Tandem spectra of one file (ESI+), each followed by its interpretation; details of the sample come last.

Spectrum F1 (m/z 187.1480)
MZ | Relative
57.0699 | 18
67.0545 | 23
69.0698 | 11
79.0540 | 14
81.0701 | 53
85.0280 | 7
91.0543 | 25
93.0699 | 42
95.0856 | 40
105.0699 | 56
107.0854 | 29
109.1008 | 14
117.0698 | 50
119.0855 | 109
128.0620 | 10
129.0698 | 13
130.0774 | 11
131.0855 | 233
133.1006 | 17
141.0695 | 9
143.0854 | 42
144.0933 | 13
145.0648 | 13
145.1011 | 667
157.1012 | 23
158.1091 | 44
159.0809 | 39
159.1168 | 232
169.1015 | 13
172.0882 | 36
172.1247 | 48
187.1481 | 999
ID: Composition C14H19+; not identified further. May be an in-source fragment. Estimated probability 1.00. Eluted at 4.8 min.
Annotated peaks: 81.0701 = C6H9+; 93.0699 = C7H9+ (C7H10 lost); 95.0856 = C7H11+ (C7H8 lost); 105.0699 = C8H9+ (C6H10 lost); 107.0854 = C8H11+ (C6H8 lost); 117.0698 = C9H9+ (C5H10 lost); 119.0855 = C9H11+ (C5H8 lost); 131.0855 = C10H11+ (C4H8 lost); 143.0854 = C11H11+ (C3H8 lost); 187.1481 = C14H19+ (precursor)

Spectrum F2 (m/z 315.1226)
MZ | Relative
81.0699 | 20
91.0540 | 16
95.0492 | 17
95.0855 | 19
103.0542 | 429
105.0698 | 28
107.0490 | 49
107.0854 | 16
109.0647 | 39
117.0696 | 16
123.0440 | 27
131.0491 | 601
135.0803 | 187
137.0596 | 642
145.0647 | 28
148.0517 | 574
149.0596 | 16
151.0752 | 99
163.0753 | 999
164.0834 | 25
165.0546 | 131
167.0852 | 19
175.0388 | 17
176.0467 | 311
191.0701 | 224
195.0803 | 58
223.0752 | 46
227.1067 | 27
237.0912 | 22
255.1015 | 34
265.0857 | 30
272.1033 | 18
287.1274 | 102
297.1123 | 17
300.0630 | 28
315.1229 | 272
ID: Likely formula C18H18O5 ([M+H]+, ion C18H19O5+). Estimated probability 1.00. Eluted at 4.8 min.
Annotated peaks: 103.0542 = C8H7+; 107.0490 = C7H7O+; 131.0491 = C9H7O+; 135.0803 = C9H11O+; 137.0596 = C8H9O2+; 148.0517 = C9H8O2+•; 151.0752 = C9H11O2+; 163.0753 = C10H11O2+; 165.0546 = C9H9O3+; 176.0467 = C10H8O3+•; 191.0701 = C11H11O3+; 195.0803 = C14H11O+; 223.0752 = C15H11O2+ (C3H8O3 lost); 287.1274 = C17H19O4+ (CO lost); 315.1229 = C18H19O5+ (precursor)

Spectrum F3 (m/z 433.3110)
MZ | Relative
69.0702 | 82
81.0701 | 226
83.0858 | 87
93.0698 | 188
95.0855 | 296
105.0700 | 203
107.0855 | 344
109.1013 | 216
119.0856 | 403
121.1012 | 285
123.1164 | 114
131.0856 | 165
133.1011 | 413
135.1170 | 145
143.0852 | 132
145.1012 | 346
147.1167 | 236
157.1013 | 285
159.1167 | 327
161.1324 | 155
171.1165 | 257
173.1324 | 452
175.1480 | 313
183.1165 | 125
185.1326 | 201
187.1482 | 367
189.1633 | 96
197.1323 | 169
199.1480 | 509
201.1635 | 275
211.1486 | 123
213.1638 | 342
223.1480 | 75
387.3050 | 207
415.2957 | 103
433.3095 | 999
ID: Composition C30H41O2+; not identified further. Estimated probability 1.00. Eluted at 4.8 min.
Annotated peaks: 69.0702 = C5H9+; 81.0701 = C6H9+; 83.0858 = C6H11+; 93.0698 = C7H9+; 95.0855 = C7H11+; 105.0700 = C8H9+; 107.0855 = C8H11+; 109.1013 = C8H13+; 119.0856 = C9H11+; 123.1164 = C9H15+; 131.0856 = C10H11+; 143.0852 = C11H11+; 157.1013 = C12H13+; 161.1324 = C12H17+; 171.1165 = C13H15+; 173.1324 = C13H17+; 175.1480 = C13H19+; 183.1165 = C14H15+; 185.1326 = C14H17+; 187.1482 = C14H19+; 189.1633 = C14H21+; 197.1323 = C15H17+; 199.1480 = C15H19+; 201.1635 = C15H21+; 211.1486 = C16H19+; 213.1638 = C16H21+; 223.1480 = C17H19+; 387.3050 = C29H39+ (CH2O2 lost); 433.3095 = C30H41O2+ (precursor)

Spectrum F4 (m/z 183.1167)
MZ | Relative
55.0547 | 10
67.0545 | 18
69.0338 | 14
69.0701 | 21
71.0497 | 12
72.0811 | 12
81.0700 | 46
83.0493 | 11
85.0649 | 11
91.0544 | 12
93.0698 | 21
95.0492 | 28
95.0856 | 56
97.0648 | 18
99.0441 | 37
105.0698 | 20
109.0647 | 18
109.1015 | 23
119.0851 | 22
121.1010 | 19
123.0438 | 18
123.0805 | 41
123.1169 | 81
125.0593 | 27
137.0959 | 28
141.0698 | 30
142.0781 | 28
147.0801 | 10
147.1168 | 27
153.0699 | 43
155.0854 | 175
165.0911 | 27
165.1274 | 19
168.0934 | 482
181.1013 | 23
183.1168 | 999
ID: Tentative composition C14H15+. Estimated probability 0.81. Eluted at 4.8 min.
Annotated peaks: 69.0701 = C5H9+; 81.0700 = C6H9+; 93.0698 = C7H9+ (C7H6 lost); 95.0856 = C7H11+ (C7H4 lost); 105.0698 = C8H9+ (C6H6 lost); 119.0851 = C9H11+ (C5H4 lost); 141.0698 = C11H9+ (C3H6 lost); 153.0699 = C12H9+ (C2H6 lost); 155.0854 = C12H11+ (C2H4 lost); 168.0934 = C13H12+•; 183.1168 = C14H15+ (precursor)

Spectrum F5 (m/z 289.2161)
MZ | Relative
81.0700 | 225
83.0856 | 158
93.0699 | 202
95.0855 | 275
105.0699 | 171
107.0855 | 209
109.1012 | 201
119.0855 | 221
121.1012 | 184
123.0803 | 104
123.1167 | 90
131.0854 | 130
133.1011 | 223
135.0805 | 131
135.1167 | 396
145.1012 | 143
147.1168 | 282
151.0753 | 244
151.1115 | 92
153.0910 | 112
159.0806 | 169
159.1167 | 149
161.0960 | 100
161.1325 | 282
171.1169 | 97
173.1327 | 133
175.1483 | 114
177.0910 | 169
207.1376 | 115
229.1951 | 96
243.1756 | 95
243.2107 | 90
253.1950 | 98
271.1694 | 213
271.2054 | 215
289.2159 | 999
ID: Composition C19H29O2+; not identified further. Estimated probability 1.00. Eluted at 4.9 min.
Annotated peaks: 81.0700 = C6H9+; 83.0856 = C6H11+; 93.0699 = C7H9+; 95.0855 = C7H11+; 105.0699 = C8H9+; 107.0855 = C8H11+; 109.1012 = C8H13+; 119.0855 = C9H11+; 123.0803 = C8H11O+; 123.1167 = C9H15+; 131.0854 = C10H11+; 135.0805 = C9H11O+; 151.0753 = C9H11O2+; 151.1115 = C10H15O+; 153.0910 = C9H13O2+; 159.0806 = C11H11O+; 161.0960 = C11H13O+; 161.1325 = C12H17+; 171.1169 = C13H15+; 173.1327 = C13H17+; 175.1483 = C13H19+; 177.0910 = C11H13O2+; 207.1376 = C13H19O2+ (C6H10 lost); 229.1951 = C17H25+ (C2H4O2 lost); 243.2107 = C18H27+ (CH2O2 lost); 253.1950 = C19H25+ (2 H2O lost); 271.2054 = C19H27O+ (H2O lost); 289.2159 = C19H29O2+ (precursor)

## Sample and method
Source given for the study: environmental samples
MS platform: Q Exactive
This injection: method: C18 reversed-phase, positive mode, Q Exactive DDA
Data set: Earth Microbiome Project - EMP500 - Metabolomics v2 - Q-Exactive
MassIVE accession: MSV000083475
